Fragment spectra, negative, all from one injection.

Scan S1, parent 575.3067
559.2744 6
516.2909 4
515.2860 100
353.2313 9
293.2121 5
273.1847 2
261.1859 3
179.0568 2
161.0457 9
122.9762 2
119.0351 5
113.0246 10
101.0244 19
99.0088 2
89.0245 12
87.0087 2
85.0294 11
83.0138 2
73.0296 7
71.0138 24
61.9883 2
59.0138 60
The ion is C28H47O12-. Class: Prenol lipids. Energy setting: 27.5.
Annotated peaks: 59.0138 C2H3O2- | 71.0138 C3H3O2- | 73.0296 C3H5O2- | 85.0294 C4H5O2- | 89.0245 C3H5O3- | 101.0244 C4H5O3- | 113.0246 C5H5O3- | 119.0351 C4H7O4- | 161.0457 C6H9O5- | 293.2121 C18H29O3- | 515.2860 C26H43O10- loss of C2H4O2

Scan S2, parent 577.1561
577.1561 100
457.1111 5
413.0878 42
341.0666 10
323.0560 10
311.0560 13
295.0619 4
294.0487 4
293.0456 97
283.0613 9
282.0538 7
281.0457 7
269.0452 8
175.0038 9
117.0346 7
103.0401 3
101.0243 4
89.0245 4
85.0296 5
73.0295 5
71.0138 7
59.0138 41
[M-H]- of C27H30O14: Vitexin-2''-O-rhamnoside, CC1OC(OC2C(c3c(O)cc(O)c4c(=O)cc(-c5ccc(O)cc5)oc34)OC(CO)C(O)C2O)C(O)C(O)C1O, or an isomer much like it. Energy setting: 27.5.
Candidates for C27H30O14 [M-H]-, with the chance of each: Vitexin-2''-O-rhamnoside, CC1OC(OC2C(c3c(O)cc(O)c4c(=O)cc(-c5ccc(O)cc5)oc34)OC(CO)C(O)C2O)C(O)C(O)C1O: 0.49 | CC1OC(Oc2ccccc2-c2cc(=O)c3c(O)cc(O)c(C4OC(CO)C(O)C(O)C4O)c3o2)C(O)C(O)C1O: 0.03 | none of these: 0.48
Annotated peaks: 59.0138 C2H3O2- | 71.0138 C3H3O2- | 73.0295 C3H5O2- | 85.0296 C4H5O2- | 117.0346 C8H5O- | 269.0452 C15H9O5- | 281.0457 C16H9O5- | 283.0613 C16H11O5- | 293.0456 C17H9O5- | 295.0619 C17H11O5- | 311.0560 C17H11O6- | 323.0560 C18H11O6- | 341.0666 C18H13O7- | 413.0878 C21H17O9- loss of C6H12O5 | 577.1561 C27H29O14- precursor

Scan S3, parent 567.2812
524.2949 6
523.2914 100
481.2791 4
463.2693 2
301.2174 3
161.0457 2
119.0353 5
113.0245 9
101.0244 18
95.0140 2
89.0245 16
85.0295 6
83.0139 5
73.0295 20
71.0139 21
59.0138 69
Level 3: related to the [M-H]- ion of a known compound, C=C1C(OC2OC(CO)C(O)C(O)C2O)CC2C(C)(C)C(O)CCC2(C)C1CCC(C)=CCOC(=O)CC(=O)O, with -H2 (-2.0157 Da). Likely C29H44O11, observed as [M-H]-. The formula is firmer than the structure. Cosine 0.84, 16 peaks. Energy setting: 27.5.
Annotated peaks: 59.0138 C2H3O2- | 71.0139 C3H3O2- | 73.0295 C3H5O2- | 83.0139 C4H3O2- | 85.0295 C4H5O2- | 89.0245 C3H5O3- | 95.0140 C5H3O2- | 101.0244 C4H5O3- | 113.0245 C5H5O3- | 119.0353 C4H7O4- | 161.0457 C6H9O5- | 463.2693 C26H39O7- loss of C3H4O4 | 523.2914 C28H43O9- loss of CO2

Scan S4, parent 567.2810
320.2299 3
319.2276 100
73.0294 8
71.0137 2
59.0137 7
The ion is C29H43O11-. Class: Prenol lipids. Energy setting: 27.5.
Annotated peaks: 59.0137 C2H3O2- | 73.0294 C3H5O2- | 319.2276 C20H31O3-

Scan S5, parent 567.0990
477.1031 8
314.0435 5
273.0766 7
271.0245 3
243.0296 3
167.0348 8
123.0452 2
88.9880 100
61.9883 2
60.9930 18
Level 4: C24H24O16 | [M-H]-. Energy setting: 27.5.
Annotated peaks: 60.9930 CHO3- | 88.9880 C2HO4- | 167.0348 C8H7O4- | 273.0766 C15H13O5- | 477.1031 C22H21O12- loss of C2H2O4

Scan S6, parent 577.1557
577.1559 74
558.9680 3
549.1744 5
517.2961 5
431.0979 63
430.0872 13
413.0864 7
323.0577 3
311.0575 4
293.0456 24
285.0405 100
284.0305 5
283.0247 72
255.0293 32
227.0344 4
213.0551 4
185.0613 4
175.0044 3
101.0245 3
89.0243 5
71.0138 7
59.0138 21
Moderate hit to Kaempferitrin, CC1OC(Oc2cc(O)c3c(=O)c(OC4OC(C)C(O)C(O)C4O)c(-c4ccc(O)cc4)oc3c2)C(O)C(O)C1O; C27H30O14 as [M-H]-. The formula is firmer than the structure. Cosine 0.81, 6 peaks. Energy setting: 27.5.
Annotated peaks: 285.0405 C15H9O6- | 431.0979 C21H19O10- loss of C6H10O4 | 577.1559 C27H29O14- precursor

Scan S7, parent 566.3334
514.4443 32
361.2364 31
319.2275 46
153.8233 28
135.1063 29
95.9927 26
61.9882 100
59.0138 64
No confident match or formula. Energy setting: 27.5.

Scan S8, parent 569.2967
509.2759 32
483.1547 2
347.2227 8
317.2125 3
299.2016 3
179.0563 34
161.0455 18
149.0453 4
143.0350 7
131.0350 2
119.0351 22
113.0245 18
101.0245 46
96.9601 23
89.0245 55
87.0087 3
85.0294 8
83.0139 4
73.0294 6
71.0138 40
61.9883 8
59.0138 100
Ion C29H45O11-, likely [M+CH3COO]- of C27H42O9; structure open. Energy setting: 27.5.
Annotated peaks: 59.0138 C2H3O2- | 71.0138 C3H3O2- | 73.0294 C3H5O2- | 83.0139 C4H3O2- | 85.0294 C4H5O2- | 89.0245 C3H5O3- | 101.0245 C4H5O3- | 113.0245 C5H5O3- | 119.0351 C4H7O4- | 143.0350 C6H7O4- | 161.0455 C6H9O5- | 179.0563 C6H11O6- | 347.2227 C21H31O4- | 509.2759 C27H41O9- loss of C2H4O2

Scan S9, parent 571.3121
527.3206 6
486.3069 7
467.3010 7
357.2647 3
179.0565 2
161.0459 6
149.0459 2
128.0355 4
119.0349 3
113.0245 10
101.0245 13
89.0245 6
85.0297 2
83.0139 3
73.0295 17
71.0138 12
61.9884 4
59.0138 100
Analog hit: a known compound | C=C1C(OC2OC(CO)C(O)C(O)C2O)CC2C(C)(C)C(O)CCC2(C)C1CCC(C)=CCOC(=O)CC(=O)O | [M-H]- | delta +2.0157 | +H2. So [M-H]- of C29H48O11. The scaffold is a hypothesis. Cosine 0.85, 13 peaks. Energy setting: 27.5.
Annotated peaks: 59.0138 C2H3O2- | 71.0138 C3H3O2- | 73.0295 C3H5O2- | 83.0139 C4H3O2- | 85.0297 C4H5O2- | 89.0245 C3H5O3- | 101.0245 C4H5O3- | 113.0245 C5H5O3- | 119.0349 C4H7O4- | 161.0459 C6H9O5- | 467.3010 C26H43O7- loss of C3H4O4

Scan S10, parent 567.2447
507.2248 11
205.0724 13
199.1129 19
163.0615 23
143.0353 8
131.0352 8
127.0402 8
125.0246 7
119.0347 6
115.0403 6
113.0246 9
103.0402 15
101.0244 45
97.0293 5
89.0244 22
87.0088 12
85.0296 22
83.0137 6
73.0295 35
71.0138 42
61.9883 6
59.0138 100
The ion is C28H39O12-. Energy setting: 27.5.
Annotated peaks: 59.0138 C2H3O2- | 71.0138 C3H3O2- | 73.0295 C3H5O2- | 83.0137 C4H3O2- | 85.0296 C4H5O2- | 87.0088 C3H3O3- | 89.0244 C3H5O3- | 97.0293 C5H5O2- | 101.0244 C4H5O3- | 103.0402 C4H7O3- | 113.0246 C5H5O3- | 115.0403 C5H7O3- | 119.0347 C4H7O4- | 125.0246 C6H5O3- | 127.0402 C6H7O3- | 131.0352 C5H7O4- | 143.0353 C6H7O4- | 163.0615 C6H11O5- | 199.1129 C14H15O- | 205.0724 C8H13O6- | 507.2248 C26H35O10- loss of C2H4O2

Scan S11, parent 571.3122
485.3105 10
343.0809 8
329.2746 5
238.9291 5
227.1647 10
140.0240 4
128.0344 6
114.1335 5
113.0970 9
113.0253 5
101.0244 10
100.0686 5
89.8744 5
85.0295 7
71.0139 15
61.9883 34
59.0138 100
The ion is C29H47O11-. Energy setting: 27.5.
Annotated peaks: 59.0138 C2H3O2- | 71.0139 C3H3O2- | 85.0295 C4H5O2- | 101.0244 C4H5O3- | 113.0253 C5H5O3- | 113.0970 C7H13O- | 227.1647 C13H23O3-

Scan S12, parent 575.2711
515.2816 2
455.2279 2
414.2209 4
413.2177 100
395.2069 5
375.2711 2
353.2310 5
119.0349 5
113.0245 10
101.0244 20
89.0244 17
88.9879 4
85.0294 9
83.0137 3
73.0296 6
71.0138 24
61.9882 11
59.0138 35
The ion is C27H43O13-. Energy setting: 27.5.
Annotated peaks: 59.0138 C2H3O2- | 71.0138 C3H3O2- | 73.0296 C3H5O2- | 85.0294 C4H5O2- | 89.0244 C3H5O3- | 101.0244 C4H5O3- | 113.0245 C5H5O3- | 119.0349 C4H7O4- | 395.2069 C21H31O7- loss of C6H12O6 | 413.2177 C21H33O8- loss of C6H10O5

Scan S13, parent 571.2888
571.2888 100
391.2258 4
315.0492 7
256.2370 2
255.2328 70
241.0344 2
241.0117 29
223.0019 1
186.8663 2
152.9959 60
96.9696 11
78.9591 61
Fragments are those of a lysophosphatidylinositol. Mass fits LPI 16:0, C25H49O12P, as [M-H]-. Energy setting: 27.5.
Annotated peaks: 78.9591 O3P- | 96.9696 H2O4P- | 152.9959 C3H6O5P- | 241.0117 C6H10O8P- | 255.2328 C16H31O2- | 315.0492 C9H16O10P- | 391.2258 C19H36O6P- loss of C6H12O6 | 571.2888 C25H48O12P- precursor

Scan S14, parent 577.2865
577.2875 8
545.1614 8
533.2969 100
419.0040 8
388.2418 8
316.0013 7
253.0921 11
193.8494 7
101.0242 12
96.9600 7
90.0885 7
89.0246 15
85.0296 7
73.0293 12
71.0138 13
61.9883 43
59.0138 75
The ion is C27H45O13-. Energy setting: 27.5.
Annotated peaks: 59.0138 C2H3O2- | 71.0138 C3H3O2- | 73.0293 C3H5O2- | 85.0296 C4H5O2- | 89.0246 C3H5O3- | 101.0242 C4H5O3- | 533.2969 C26H45O11- loss of CO2 | 577.2875 C27H45O13- precursor

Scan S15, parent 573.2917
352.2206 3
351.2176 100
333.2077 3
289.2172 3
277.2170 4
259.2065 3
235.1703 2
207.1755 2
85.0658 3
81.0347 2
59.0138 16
The ion is C28H45O12-. Energy setting: 27.5.
Annotated peaks: 59.0138 C2H3O2- | 351.2176 C20H31O5-

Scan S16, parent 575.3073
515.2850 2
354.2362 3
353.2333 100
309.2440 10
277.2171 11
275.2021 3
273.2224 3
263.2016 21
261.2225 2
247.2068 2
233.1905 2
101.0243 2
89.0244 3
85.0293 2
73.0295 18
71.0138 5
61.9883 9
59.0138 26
The ion is C28H47O12-. Energy setting: 27.5.
Annotated peaks: 59.0138 C2H3O2- | 71.0138 C3H3O2- | 73.0295 C3H5O2- | 263.2016 C17H27O2- | 277.2171 C18H29O2- | 309.2440 C19H33O3- | 353.2333 C20H33O5-

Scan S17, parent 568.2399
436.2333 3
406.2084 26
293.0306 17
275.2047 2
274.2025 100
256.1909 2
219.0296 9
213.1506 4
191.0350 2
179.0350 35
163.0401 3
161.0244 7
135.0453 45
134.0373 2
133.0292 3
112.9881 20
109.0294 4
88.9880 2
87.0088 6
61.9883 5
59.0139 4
Tentative composition C27H38NO12-. Energy setting: 27.5.
Annotated peaks: 59.0139 C2H3O2- | 87.0088 C3H3O3- | 112.9881 C4HO4- | 135.0453 C8H7O2- | 161.0244 C9H5O3- | 179.0350 C9H7O4- | 213.1506 C12H21O3- | 219.0296 C11H7O5- | 274.2025 C14H28NO4- | 293.0306 C13H9O8- | 406.2084 C18H32NO9- loss of C9H6O3

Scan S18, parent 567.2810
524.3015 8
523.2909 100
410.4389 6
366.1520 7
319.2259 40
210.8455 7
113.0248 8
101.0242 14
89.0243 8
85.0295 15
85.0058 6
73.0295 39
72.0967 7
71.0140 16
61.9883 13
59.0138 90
The ion is C29H43O11-. Energy setting: 27.5.
Annotated peaks: 59.0138 C2H3O2- | 71.0140 C3H3O2- | 73.0295 C3H5O2- | 85.0295 C4H5O2- | 89.0243 C3H5O3- | 101.0242 C4H5O3- | 113.0248 C5H5O3- | 523.2909 C28H43O9- loss of CO2

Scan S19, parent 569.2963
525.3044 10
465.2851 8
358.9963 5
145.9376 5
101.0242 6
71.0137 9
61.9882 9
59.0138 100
Level 3: C29H46O11 | [M-H]- | O=C(CC(=O)O)OCC=C(C)CCC1C(=C)C(OC2OC(CO)C(O)C(O)C2O)CC2C(C)(C)C(O)CCC12C or isomer. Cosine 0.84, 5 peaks. Energy setting: 27.5.
Annotated peaks: 59.0138 C2H3O2- | 71.0137 C3H3O2- | 101.0242 C4H5O3- | 465.2851 C26H41O7- loss of C3H4O4

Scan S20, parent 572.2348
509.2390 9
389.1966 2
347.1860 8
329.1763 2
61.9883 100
Precursor ion composition C26H38NO13-; no structure assigned. Energy setting: 27.5.
Annotated peaks: 347.1860 C20H27O5-

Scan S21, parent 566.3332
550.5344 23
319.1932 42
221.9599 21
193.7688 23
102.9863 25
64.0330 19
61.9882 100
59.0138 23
Unassigned. Energy setting: 27.5.

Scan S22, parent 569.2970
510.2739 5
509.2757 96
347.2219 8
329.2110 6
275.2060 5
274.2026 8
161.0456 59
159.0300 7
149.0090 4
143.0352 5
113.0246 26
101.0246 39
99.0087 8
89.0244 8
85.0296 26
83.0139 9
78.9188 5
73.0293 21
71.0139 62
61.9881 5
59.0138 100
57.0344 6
Ion C29H45O11-, likely [M+CH3COO]- of C27H42O9; structure open. Energy setting: 27.5.
Annotated peaks: 57.0344 C3H5O- | 59.0138 C2H3O2- | 71.0139 C3H3O2- | 73.0293 C3H5O2- | 83.0139 C4H3O2- | 85.0296 C4H5O2- | 89.0244 C3H5O3- | 99.0087 C4H3O3- | 101.0246 C4H5O3- | 113.0246 C5H5O3- | 143.0352 C6H7O4- | 149.0090 C4H5O6- | 159.0300 C6H7O5- | 161.0456 C6H9O5- | 509.2757 C27H41O9- loss of C2H4O2

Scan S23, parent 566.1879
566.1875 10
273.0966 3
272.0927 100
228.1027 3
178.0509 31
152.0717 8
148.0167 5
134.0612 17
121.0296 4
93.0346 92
Ion C26H32NO13-; neutral C26H33NO13, RDBE 11; structure open. Energy setting: 27.5.
Annotated peaks: 93.0346 C6H5O- | 134.0612 C8H8NO- | 152.0717 C8H10NO2- | 178.0509 C9H8NO3- | 272.0927 C15H14NO4- | 566.1875 C26H32NO13- precursor

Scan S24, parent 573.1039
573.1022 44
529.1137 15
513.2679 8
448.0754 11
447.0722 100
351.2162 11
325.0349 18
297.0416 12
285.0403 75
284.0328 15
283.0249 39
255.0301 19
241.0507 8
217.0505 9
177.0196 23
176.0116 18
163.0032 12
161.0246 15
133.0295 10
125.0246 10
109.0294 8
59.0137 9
Level 3: C30H22O12 | [M-H]- | O=C1Oc2cc(O)c3c(c2C12c1c(O)cc(O)cc1OC2c1ccc(O)c(O)c1)OC(c1ccc(O)c(O)c1)C(O)C3 or isomer. Energy setting: 27.5.
Annotated peaks: 109.0294 C6H5O2- | 125.0246 C6H5O3- | 161.0246 C9H5O3- | 177.0196 C9H5O4- | 217.0505 C12H9O4- | 241.0507 C14H9O4- | 284.0328 C15H8O6-• | 285.0403 C15H9O6- | 297.0416 C16H9O6- | 325.0349 C17H9O7- | 447.0722 C24H15O9- loss of C6H6O3 | 573.1022 C30H21O12- precursor

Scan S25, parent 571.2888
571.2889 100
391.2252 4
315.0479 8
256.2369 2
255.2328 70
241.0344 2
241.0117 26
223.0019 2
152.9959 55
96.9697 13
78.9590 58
[M-H]- of LPI 16:0, C25H49O12P (rule-based lipid annotation). Energy setting: 27.5.
Annotated peaks: 78.9590 O3P- | 96.9697 H2O4P- | 152.9959 C3H6O5P- | 241.0117 C6H10O8P- | 255.2328 C16H31O2- | 391.2252 C19H36O6P- loss of C6H12O6 | 571.2889 C25H48O12P- precursor

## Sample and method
Species named by the depositors: Sagittaria trifolia
Acquired on: Q Exactive
Study: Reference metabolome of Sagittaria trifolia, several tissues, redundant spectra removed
